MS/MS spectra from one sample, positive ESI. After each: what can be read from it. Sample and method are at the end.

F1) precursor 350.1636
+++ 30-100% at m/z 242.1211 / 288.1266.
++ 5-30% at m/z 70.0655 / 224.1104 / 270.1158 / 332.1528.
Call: Likely formula C15H27NO6S ([M+H]+, ion C15H28NO6S+). RT = 377 s.
Assigned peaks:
70.0655 C4H8N+
224.1104 C12H18NOS+
242.1211 C12H20NO2S+
270.1158 C13H20NO3S+ (C2H8O3 lost)
288.1266 C13H22NO4S+ (C2H6O2 lost)
332.1528 C15H26NO5S+ (H2O lost)

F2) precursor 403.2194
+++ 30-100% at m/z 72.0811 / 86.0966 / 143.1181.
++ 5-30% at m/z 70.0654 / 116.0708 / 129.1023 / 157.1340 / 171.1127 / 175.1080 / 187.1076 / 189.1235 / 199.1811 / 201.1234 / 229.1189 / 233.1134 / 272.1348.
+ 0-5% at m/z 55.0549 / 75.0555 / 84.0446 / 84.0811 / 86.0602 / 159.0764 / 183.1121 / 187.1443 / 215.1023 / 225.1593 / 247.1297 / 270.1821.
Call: Likely formula C17H30N4O7 ([M+H]+, ion C17H31N4O7+). RT = 156 s.
Assigned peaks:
55.0549 C4H7+
70.0654 C4H8N+
72.0811 C4H10N+
75.0555 C2H7N2O+
86.0602 C4H8NO+
86.0966 C5H12N+
116.0708 C5H10NO2+
129.1023 C6H13N2O+
143.1181 C7H15N2O+
157.1340 C8H17N2O+
159.0764 C6H11N2O3+
171.1127 C8H15N2O2+
175.1080 C7H15N2O3+
187.1076 C8H15N2O3+
189.1235 C8H17N2O3+
199.1811 C11H23N2O+
201.1234 C9H17N2O3+
229.1189 C10H17N2O4+
233.1134 C9H17N2O5+
247.1297 C10H19N2O5+
270.1821 C13H24N3O3+
Candidates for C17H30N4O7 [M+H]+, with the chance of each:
CC(C)CC(NC(=O)CN)C(=O)NC(C(=O)NC(CC(=O)O)C(=O)O)C(C)C (in silico) 7%
CCC(C)C(NC(=O)CN)C(=O)NC(C(=O)NC(CC(=O)O)C(=O)O)C(C)C (in silico) 4%
other 89%

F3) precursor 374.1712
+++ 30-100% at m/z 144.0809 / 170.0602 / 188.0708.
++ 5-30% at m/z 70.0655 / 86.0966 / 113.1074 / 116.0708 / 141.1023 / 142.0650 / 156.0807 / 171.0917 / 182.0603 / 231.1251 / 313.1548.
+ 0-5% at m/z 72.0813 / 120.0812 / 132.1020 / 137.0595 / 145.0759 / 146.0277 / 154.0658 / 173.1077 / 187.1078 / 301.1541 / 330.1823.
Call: Likely formula C19H23N3O5 ([M+H]+, ion C19H24N3O5+). RT = 403 s.
Assigned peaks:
70.0655 C4H8N+
86.0966 C5H12N+
113.1074 C6H13N2+
116.0708 C5H10NO2+
141.1023 C7H13N2O+
142.0650 C10H8N+
144.0809 C10H10N+
156.0807 C11H10N+
170.0602 C11H8NO+
171.0917 C11H11N2+
173.1077 C11H13N2+
182.0603 C12H8NO+
188.0708 C11H10NO2+
313.1548 C18H21N2O3+ (CH3NO2 lost)
330.1823 C18H24N3O3+ (CO2 lost)

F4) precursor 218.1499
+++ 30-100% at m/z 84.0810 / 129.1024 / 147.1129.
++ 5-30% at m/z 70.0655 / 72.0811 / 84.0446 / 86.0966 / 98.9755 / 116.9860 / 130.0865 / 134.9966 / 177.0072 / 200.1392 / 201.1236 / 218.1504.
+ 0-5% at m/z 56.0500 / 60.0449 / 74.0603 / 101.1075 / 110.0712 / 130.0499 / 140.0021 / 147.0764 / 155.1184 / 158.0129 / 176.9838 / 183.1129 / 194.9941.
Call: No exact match. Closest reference: H-Lys-Leu-OH, CC(C)CC(NC(=O)C(N)CCCCN)C(=O)O ([M+H]+ 260.1969), shifted by -42.0470 (-C3H6). Ion C9H20N3O3+, neutral C9H19N3O3. The scaffold is a hypothesis. RT = 60 s.
Assigned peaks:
84.0446 C4H6NO+
84.0810 C5H10N+
86.0966 C5H12N+
101.1075 C5H13N2+
129.1024 C6H13N2O+ (C3H7NO2 lost)
130.0499 C5H8NO3+ (C4H12N2 lost)
130.0865 C6H12NO2+ (C3H8N2O lost)
147.0764 C5H11N2O3+ (C4H9N lost)
147.1129 C6H15N2O2+ (C3H5NO lost)
155.1184 C8H15N2O+ (CH5NO2 lost)
183.1129 C9H15N2O2+ (H2O + NH3 lost)
200.1392 C9H18N3O2+ (H2O lost)
201.1236 C9H17N2O3+ (NH3 lost)
218.1504 precursor

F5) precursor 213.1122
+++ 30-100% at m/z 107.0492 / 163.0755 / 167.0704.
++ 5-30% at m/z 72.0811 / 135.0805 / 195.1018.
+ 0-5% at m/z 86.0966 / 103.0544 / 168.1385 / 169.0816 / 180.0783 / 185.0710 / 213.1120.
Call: The ion is C11H17O4+. RT = 346 s.
Assigned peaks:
107.0492 C7H7O+
135.0805 C9H11O+ (C2H6O3 lost)
163.0755 C10H11O2+ (CH6O2 lost)
167.0704 C9H11O3+ (C2H6O lost)
195.1018 C11H15O3+ (H2O lost)
213.1120 precursor

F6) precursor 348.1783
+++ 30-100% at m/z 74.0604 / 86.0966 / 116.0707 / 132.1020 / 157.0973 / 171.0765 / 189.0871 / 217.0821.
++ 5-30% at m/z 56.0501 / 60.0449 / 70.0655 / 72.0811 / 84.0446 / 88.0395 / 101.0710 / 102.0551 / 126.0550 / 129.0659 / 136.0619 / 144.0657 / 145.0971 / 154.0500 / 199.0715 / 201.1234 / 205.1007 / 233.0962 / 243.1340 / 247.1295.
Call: Likely formula C14H25N3O7 ([M+H]+, ion C14H26N3O7+). RT = 112 s.
Assigned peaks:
56.0501 C3H6N+
60.0449 C2H6NO+
70.0655 C4H8N+
72.0811 C4H10N+
74.0604 C3H8NO+
84.0446 C4H6NO+
86.0966 C5H12N+
88.0395 C3H6NO2+
101.0710 C4H9N2O+
102.0551 C4H8NO2+
116.0707 C5H10NO2+
126.0550 C6H8NO2+
129.0659 C5H9N2O2+
132.1020 C6H14NO2+
144.0657 C6H10NO3+
145.0971 C6H13N2O2+
154.0500 C7H8NO3+
157.0973 C7H13N2O2+
171.0765 C7H11N2O3+
189.0871 C7H13N2O4+
199.0715 C8H11N2O4+
201.1234 C9H17N2O3+
217.0821 C8H13N2O5+
243.1340 C11H19N2O4+
247.1295 C10H19N2O5+

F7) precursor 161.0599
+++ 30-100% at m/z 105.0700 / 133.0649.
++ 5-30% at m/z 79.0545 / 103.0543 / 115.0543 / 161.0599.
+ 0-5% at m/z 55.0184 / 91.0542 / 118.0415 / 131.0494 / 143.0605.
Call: The ion is C10H9O2+. RT = 272 s.
Assigned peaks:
79.0545 C6H7+ (C4H2O2 lost)
103.0543 C8H7+ (C2H2O2 lost)
105.0700 C8H9+ (C2O2 lost)
115.0543 C9H7+ (CH2O2 lost)
133.0649 C9H9O+ (CO lost)
161.0599 precursor

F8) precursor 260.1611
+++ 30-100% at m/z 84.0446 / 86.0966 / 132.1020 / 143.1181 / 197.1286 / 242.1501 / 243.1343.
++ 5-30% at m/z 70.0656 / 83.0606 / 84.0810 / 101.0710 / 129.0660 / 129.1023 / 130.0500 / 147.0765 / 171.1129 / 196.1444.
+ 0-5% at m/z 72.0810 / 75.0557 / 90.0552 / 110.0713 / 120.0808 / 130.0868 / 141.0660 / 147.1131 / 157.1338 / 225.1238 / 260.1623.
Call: Likely formula C11H21N3O4 ([M+H]+, ion C11H22N3O4+). Class: Carboxylic acids and derivatives. RT = 93 s.
Assigned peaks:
70.0656 C4H8N+
83.0606 C4H7N2+
84.0446 C4H6NO+
84.0810 C5H10N+
86.0966 C5H12N+
101.0710 C4H9N2O+
129.0660 C5H9N2O2+
129.1023 C6H13N2O+
130.0500 C5H8NO3+
132.1020 C6H14NO2+
141.0660 C6H9N2O2+
143.1181 C7H15N2O+
147.0765 C5H11N2O3+
171.1129 C8H15N2O2+ (C3H7NO2 lost)
196.1444 C10H18N3O+ (CH2O2 + H2O lost)
197.1286 C10H17N2O2+ (CH5NO2 lost)
225.1238 C11H17N2O3+ (H2O + NH3 lost)
242.1501 C11H20N3O3+ (H2O lost)
243.1343 C11H19N2O4+ (NH3 lost)
260.1623 precursor
Candidates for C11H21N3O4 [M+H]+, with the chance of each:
Gln-Ile, CCC(C)C(NC(=O)C(N)CCC(N)=O)C(=O)O 13%
Gln-Leu, CC(C)CC(NC(=O)C(N)CCC(N)=O)C(=O)O 4%
other 83%

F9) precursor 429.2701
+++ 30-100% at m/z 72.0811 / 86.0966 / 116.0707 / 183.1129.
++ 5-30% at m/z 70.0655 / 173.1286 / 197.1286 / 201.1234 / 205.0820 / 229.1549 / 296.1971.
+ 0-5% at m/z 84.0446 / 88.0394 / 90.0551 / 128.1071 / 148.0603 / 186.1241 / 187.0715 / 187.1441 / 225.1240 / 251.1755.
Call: Likely formula C20H36N4O6 ([M+H]+, ion C20H37N4O6+). RT = 295 s.
Assigned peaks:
70.0655 C4H8N+
72.0811 C4H10N+
84.0446 C4H6NO+
86.0966 C5H12N+
88.0394 C3H6NO2+
116.0707 C5H10NO2+
128.1071 C7H14NO+
173.1286 C8H17N2O2+
183.1129 C9H15N2O2+
197.1286 C10H17N2O2+
201.1234 C9H17N2O3+
205.0820 C7H13N2O5+
229.1549 C11H21N2O3+
296.1971 C15H26N3O3+

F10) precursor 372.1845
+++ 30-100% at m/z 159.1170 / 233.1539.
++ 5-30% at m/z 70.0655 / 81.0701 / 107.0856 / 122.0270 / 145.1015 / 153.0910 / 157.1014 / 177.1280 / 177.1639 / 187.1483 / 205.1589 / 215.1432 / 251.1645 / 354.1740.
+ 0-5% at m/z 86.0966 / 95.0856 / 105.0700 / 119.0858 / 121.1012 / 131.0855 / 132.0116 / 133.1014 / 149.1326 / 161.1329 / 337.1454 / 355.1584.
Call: The ion is C18H30NO5S+. RT = 367 s.
Assigned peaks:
70.0655 C4H8N+
81.0701 C6H9+
107.0856 C8H11+
122.0270 C3H8NO2S+
145.1015 C11H13+
153.0910 C9H13O2+
157.1014 C12H13+
159.1170 C12H15+
177.1280 C12H17O+
177.1639 C13H21+
187.1483 C14H19+
205.1589 C14H21O+
215.1432 C15H19O+
233.1539 C15H21O2+
251.1645 C15H23O3+
354.1740 C18H28NO4S+ (H2O lost)

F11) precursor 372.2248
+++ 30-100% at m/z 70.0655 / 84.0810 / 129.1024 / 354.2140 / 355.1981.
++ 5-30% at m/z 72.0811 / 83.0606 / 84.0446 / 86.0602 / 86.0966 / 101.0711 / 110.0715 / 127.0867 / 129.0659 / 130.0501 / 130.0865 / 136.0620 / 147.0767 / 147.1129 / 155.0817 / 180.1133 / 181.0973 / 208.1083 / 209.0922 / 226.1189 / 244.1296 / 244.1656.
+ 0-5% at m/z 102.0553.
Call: Level 3: related to the [M+H]+ ion of glutaminylleucyllysine, CC(C)CC(NC(=O)C(N)CCC(N)=O)C(=O)NC(CCCCN)C(=O)O, with -CH4 (-16.0313 Da). So [M+H]+ of C16H29N5O5. The scaffold is a hypothesis. RT = 65 s.
Assigned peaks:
70.0655 C4H8N+
72.0811 C4H10N+
83.0606 C4H7N2+
84.0446 C4H6NO+
84.0810 C5H10N+
86.0602 C4H8NO+
86.0966 C5H12N+
101.0711 C4H9N2O+
102.0553 C4H8NO2+
110.0715 C5H8N3+
129.0659 C5H9N2O2+
129.1024 C6H13N2O+
130.0501 C5H8NO3+
130.0865 C6H12NO2+
147.0767 C5H11N2O3+
147.1129 C6H15N2O2+
180.1133 C9H14N3O+
181.0973 C9H13N2O2+
208.1083 C10H14N3O2+
209.0922 C10H13N2O3+
226.1189 C10H16N3O3+
244.1656 C11H22N3O3+
354.2140 C16H28N5O4+ (H2O lost)
355.1981 C16H27N4O5+ (NH3 lost)

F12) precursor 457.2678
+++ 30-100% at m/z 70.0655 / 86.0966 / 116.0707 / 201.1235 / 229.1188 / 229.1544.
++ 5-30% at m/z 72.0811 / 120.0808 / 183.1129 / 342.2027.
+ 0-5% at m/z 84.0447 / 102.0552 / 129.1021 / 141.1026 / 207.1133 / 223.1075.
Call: Likely formula C21H36N4O7 ([M+H]+, ion C21H37N4O7+). RT = 330 s.
Assigned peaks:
70.0655 C4H8N+
72.0811 C4H10N+
86.0966 C5H12N+
116.0707 C5H10NO2+
120.0808 C8H10N+
183.1129 C9H15N2O2+
201.1235 C9H17N2O3+
223.1075 C11H15N2O3+
229.1188 C10H17N2O4+
229.1544 C11H21N2O3+
342.2027 C16H28N3O5+

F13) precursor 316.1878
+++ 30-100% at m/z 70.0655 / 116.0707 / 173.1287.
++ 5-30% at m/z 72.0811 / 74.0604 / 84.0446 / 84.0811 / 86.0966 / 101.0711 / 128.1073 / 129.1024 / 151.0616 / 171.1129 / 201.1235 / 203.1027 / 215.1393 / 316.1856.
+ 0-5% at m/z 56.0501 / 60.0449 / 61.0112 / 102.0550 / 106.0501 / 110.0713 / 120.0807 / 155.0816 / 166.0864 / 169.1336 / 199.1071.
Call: Likely formula C14H25N3O5 ([M+H]+, ion C14H26N3O5+). RT = 93 s.
Assigned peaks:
70.0655 C4H8N+
72.0811 C4H10N+
74.0604 C3H8NO+
84.0446 C4H6NO+
84.0811 C5H10N+
86.0966 C5H12N+
101.0711 C4H9N2O+
116.0707 C5H10NO2+
120.0807 C8H10N+
128.1073 C7H14NO+
129.1024 C6H13N2O+
171.1129 C8H15N2O2+
173.1287 C8H17N2O2+
199.1071 C9H15N2O3+
201.1235 C9H17N2O3+
203.1027 C8H15N2O4+
215.1393 C10H19N2O3+
316.1856 precursor
Candidates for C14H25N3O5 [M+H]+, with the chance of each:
Thr-Val-Pro, CC(C)C(NC(=O)C(N)C(C)O)C(=O)N1CCCC1C(=O)O 20%
other 80%

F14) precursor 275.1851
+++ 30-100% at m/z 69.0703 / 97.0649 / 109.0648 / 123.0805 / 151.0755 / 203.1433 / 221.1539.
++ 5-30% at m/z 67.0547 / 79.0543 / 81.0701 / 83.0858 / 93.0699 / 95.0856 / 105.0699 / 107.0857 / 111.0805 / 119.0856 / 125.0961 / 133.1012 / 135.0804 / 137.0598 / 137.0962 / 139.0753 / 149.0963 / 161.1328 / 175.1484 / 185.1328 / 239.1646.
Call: Likely formula C14H26O5 ([M+H]+, ion C14H27O5+). RT = 397 s.
Assigned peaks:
67.0547 C5H7+
69.0703 C5H9+
79.0543 C6H7+
81.0701 C6H9+
83.0858 C6H11+
93.0699 C7H9+
95.0856 C7H11+
97.0649 C6H9O+
105.0699 C8H9+
107.0857 C8H11+
109.0648 C7H9O+
111.0805 C7H11O+
119.0856 C9H11+
123.0805 C8H11O+
125.0961 C8H13O+
133.1012 C10H13+
135.0804 C9H11O+
137.0598 C8H9O2+
137.0962 C9H13O+
139.0753 C8H11O2+
149.0963 C10H13O+
151.0755 C9H11O2+
161.1328 C12H17+
175.1484 C13H19+
185.1328 C14H17+ (H10O5 lost)
203.1433 C14H19O+ (H8O4 lost)
221.1539 C14H21O2+ (3 H2O lost)
239.1646 C14H23O3+ (2 H2O lost)

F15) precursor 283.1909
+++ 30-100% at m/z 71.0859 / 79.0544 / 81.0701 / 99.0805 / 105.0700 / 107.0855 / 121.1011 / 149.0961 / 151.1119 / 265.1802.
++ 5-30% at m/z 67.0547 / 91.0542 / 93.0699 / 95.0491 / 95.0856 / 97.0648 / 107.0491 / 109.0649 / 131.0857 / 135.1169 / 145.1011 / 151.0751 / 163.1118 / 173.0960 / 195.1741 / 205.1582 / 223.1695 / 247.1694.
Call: The ion is C16H27O4+. RT = 401 s.
Assigned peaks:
67.0547 C5H7+
71.0859 C5H11+
79.0544 C6H7+
81.0701 C6H9+
91.0542 C7H7+
93.0699 C7H9+
95.0491 C6H7O+
95.0856 C7H11+
97.0648 C6H9O+
99.0805 C6H11O+
105.0700 C8H9+
107.0491 C7H7O+
107.0855 C8H11+
109.0649 C7H9O+
121.1011 C9H13+
131.0857 C10H11+
135.1169 C10H15+
145.1011 C11H13+
149.0961 C10H13O+
151.0751 C9H11O2+
151.1119 C10H15O+
163.1118 C11H15O+
195.1741 C13H23O+ (C3H4O3 lost)
205.1582 C14H21O+ (C2H6O3 lost)
223.1695 C14H23O2+ (C2H4O2 lost)
247.1694 C16H23O2+ (2 H2O lost)
265.1802 C16H25O3+ (H2O lost)

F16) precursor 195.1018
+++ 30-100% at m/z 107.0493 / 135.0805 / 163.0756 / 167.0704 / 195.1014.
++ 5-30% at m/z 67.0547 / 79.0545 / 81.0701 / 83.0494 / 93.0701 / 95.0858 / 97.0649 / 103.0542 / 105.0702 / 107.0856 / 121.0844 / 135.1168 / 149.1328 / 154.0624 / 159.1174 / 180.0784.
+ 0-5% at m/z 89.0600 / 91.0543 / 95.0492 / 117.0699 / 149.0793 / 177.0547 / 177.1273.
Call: The ion is C11H15O3+. RT = 345 s.
Assigned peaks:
67.0547 C5H7+
79.0545 C6H7+
81.0701 C6H9+
83.0494 C5H7O+
91.0543 C7H7+
93.0701 C7H9+
95.0858 C7H11+
97.0649 C6H9O+ (C5H6O2 lost)
103.0542 C8H7+ (C3H8O3 lost)
105.0702 C8H9+ (C3H6O3 lost)
107.0493 C7H7O+ (C4H8O2 lost)
107.0856 C8H11+ (C3H4O3 lost)
117.0699 C9H9+ (C2H6O3 lost)
135.0805 C9H11O+ (C2H4O2 lost)
163.0756 C10H11O2+ (CH4O lost)
167.0704 C9H11O3+ (C2H4 lost)
180.0784 C10H12O3+•
195.1014 precursor
Candidates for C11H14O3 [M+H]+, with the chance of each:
2,6-Dimethoxy-4-(1-propenyl)phenol, CC=Cc1cc(OC)c(O)c(OC)c1 15%
other 85%

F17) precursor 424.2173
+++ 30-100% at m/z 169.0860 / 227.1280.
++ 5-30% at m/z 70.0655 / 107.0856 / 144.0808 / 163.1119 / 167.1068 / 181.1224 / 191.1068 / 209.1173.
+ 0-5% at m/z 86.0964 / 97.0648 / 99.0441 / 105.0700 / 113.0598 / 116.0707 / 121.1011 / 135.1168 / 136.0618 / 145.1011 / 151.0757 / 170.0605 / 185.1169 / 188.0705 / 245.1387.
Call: Likely formula C18H30O10 ([M+NH4]+, ion C18H34NO10+). RT = 383 s.
Assigned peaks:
107.0856 C8H11+
163.1119 C11H15O+
167.1068 C10H15O2+
169.0860 C9H13O3+
181.1224 C11H17O2+
185.1169 C10H17O3+
188.0705 C11H10NO2+
191.1068 C12H15O2+
209.1173 C12H17O3+
227.1280 C12H19O4+

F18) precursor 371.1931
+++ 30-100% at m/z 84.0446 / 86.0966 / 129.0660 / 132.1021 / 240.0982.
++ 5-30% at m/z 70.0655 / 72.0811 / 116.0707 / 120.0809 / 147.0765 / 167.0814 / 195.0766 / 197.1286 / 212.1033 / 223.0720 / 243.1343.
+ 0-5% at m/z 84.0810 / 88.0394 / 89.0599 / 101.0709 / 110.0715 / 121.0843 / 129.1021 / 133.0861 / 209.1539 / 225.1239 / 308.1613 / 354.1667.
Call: Likely formula C16H26N4O6 ([M+H]+, ion C16H27N4O6+). RT = 284 s.
Assigned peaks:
70.0655 C4H8N+
72.0811 C4H10N+
84.0446 C4H6NO+
86.0966 C5H12N+
88.0394 C3H6NO2+
89.0599 C4H9O2+
116.0707 C5H10NO2+
120.0809 C8H10N+
129.0660 C5H9N2O2+
129.1021 C6H13N2O+
132.1021 C6H14NO2+
147.0765 C5H11N2O3+
167.0814 C8H11N2O2+
195.0766 C9H11N2O3+
197.1286 C10H17N2O2+
212.1033 C9H14N3O3+
223.0720 C10H11N2O4+
240.0982 C10H14N3O4+
243.1343 C11H19N2O4+
308.1613 C15H22N3O4+ (CH5NO2 lost)
354.1667 C16H24N3O6+ (NH3 lost)
Candidates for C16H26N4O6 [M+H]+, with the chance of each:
CC(C)CC(NC(=O)C(CCC(N)=O)NC(=O)C1CCC(=O)N1)C(=O)O (in silico) 9%
CCC(C)C(NC(=O)C(CCC(N)=O)NC(=O)C1CCC(=O)N1)C(=O)O (in silico) 3%
other 88%

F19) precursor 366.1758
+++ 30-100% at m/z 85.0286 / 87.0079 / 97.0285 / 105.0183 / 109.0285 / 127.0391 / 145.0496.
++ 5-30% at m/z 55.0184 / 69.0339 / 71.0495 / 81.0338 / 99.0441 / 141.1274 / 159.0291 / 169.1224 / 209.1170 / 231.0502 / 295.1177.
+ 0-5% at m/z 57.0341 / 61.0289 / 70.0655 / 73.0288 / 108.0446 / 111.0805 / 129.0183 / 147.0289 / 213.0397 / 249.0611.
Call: Likely formula C15H24O9 ([M+NH4]+, ion C15H28NO9+). RT = 402 s.
Assigned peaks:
55.0184 C3H3O+
69.0339 C4H5O+
71.0495 C4H7O+
81.0338 C5H5O+
85.0286 C4H5O2+
87.0079 C3H3O3+
97.0285 C5H5O2+
99.0441 C5H7O2+
105.0183 C3H5O4+
109.0285 C6H5O2+
127.0391 C6H7O3+
129.0183 C5H5O4+
141.1274 C9H17O+
145.0496 C6H9O4+
159.0291 C6H7O5+
169.1224 C10H17O2+
209.1170 C12H17O3+
249.0611 C9H13O8+
295.1177 C15H19O6+ (H9NO3 lost)
Candidates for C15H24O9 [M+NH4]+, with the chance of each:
CCC=CCCOC1OC(COC(=O)CC(=O)O)C(O)C(O)C1O 43%
other 57%

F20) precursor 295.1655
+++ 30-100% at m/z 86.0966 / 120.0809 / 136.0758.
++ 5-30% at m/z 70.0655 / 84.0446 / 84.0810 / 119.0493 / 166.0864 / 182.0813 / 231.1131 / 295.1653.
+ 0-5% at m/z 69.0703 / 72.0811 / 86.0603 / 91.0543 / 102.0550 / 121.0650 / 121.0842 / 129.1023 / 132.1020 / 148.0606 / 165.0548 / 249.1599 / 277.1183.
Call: Formula C15H22N2O4, ion [M+H]+. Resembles H-Tyr-Leu-OH (CC(C)CC(NC(=O)C(N)Cc1ccc(O)cc1)C(=O)O) but not peak for peak; possibly an isomer. RT = 70 s.
Assigned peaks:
70.0655 C4H8N+
72.0811 C4H10N+
84.0446 C4H6NO+
84.0810 C5H10N+
86.0966 C5H12N+
91.0543 C7H7+
119.0493 C8H7O+
120.0809 C8H10N+
121.0650 C8H9O+
129.1023 C6H13N2O+
132.1020 C6H14NO2+
136.0758 C8H10NO+
166.0864 C9H12NO2+
249.1599 C14H21N2O2+ (CH2O2 lost)
295.1653 precursor

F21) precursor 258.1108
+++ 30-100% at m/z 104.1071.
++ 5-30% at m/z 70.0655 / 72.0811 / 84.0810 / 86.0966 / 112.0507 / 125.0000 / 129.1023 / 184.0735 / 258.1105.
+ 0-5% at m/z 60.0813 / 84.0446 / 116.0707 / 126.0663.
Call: Formula C8H21NO6P, ion [M]+. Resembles Glycero-3-phosphocholine (C[N+](C)(C)CCOP(=O)(O)OCC(O)CO) but not peak for peak; possibly an isomer. RT = 66 s.
Assigned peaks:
60.0813 C3H10N+
86.0966 C5H12N+
104.1071 C5H14NO+
125.0000 C2H6O4P+
184.0735 C5H15NO4P+ (C3H6O2 lost)
258.1105 precursor

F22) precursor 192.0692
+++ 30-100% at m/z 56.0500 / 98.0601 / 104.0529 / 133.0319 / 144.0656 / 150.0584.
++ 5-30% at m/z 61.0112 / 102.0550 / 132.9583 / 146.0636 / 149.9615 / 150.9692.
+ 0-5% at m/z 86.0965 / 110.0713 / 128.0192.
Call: N-acetyl-dl-methionine, C7H13NO3S, [M+H]+, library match (level 2). SMILES CSCCC(N=C(C)O)C(=O)O Ambiguous: CCCC(=O)NC(CS)C(=O)O fits too. RT = 211 s.
Assigned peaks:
56.0500 C3H6N+
61.0112 C2H5S+
98.0601 C5H8NO+ (C2H6O2S lost)
102.0550 C4H8NO2+ (C3H6OS lost)
104.0529 C4H10NS+ (C3H4O3 lost)
133.0319 C5H9O2S+ (C2H5NO lost)
144.0656 C6H10NO3+ (CH4S lost)
146.0636 C6H12NOS+ (CH2O2 lost)
150.0584 C5H12NO2S+ (C2H2O lost)

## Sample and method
Organism: Bacteroides thetaiotaomicron
MS platform: Q Exactive
Preparation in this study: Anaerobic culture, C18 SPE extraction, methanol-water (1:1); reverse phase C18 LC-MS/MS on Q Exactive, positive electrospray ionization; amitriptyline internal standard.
Time: 72 h
Strain: VPI-5482
Treatment: Lettuce extract
Medium: PSB
Method: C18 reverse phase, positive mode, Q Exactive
Extract: C18 SPE, methanol-water (1:1)
Data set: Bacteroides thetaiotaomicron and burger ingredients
